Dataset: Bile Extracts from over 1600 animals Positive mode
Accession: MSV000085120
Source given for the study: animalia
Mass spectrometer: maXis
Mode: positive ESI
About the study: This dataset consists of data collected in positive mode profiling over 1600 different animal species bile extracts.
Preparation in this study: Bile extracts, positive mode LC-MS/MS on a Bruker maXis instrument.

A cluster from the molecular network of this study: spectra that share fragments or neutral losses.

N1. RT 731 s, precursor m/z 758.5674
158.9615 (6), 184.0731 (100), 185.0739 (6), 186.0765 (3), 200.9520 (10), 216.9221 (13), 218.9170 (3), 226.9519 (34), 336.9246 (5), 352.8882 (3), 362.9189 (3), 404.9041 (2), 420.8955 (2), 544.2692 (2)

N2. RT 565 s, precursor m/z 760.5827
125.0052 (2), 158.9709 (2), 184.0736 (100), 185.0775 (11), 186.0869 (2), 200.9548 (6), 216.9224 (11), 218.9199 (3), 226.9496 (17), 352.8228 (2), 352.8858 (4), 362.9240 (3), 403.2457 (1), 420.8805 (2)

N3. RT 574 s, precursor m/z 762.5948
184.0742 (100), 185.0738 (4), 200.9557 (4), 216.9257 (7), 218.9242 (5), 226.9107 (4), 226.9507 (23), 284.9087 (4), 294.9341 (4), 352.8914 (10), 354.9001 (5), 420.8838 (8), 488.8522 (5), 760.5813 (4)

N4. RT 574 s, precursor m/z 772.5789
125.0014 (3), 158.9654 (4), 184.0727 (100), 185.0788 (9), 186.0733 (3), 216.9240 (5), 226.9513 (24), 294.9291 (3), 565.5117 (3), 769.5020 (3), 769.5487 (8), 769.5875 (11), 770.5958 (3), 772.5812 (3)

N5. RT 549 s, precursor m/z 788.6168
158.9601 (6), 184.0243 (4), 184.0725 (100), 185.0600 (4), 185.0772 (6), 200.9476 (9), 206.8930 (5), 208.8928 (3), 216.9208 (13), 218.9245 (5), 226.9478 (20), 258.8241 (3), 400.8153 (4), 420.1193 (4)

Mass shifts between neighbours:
N2 = N1 +H2 (2.0153)
N4 = N1 +CH2 (14.0115)
N3 = N1 +H4 (4.0274)
N5 = N1 +C2H6 (30.0494)

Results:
N1: Lipid: PC 34:2 (C42H80NO8P, [M+H]+). Sum composition; the individual chains are not resolved.
N2: Lipid: PC 34:1 (C42H82NO8P, [M+H]+).
N4: Ion formula C43H83NO8P+; adduct and structure open. Class: Glycerophospholipids. Estimated probability 1.00.
N3: Lipid: PC 34:0 (C42H84NO8P, [M+H]+).
N5: [M+H]+ of PC 36:1, C44H86NO8P (rule-based lipid annotation).
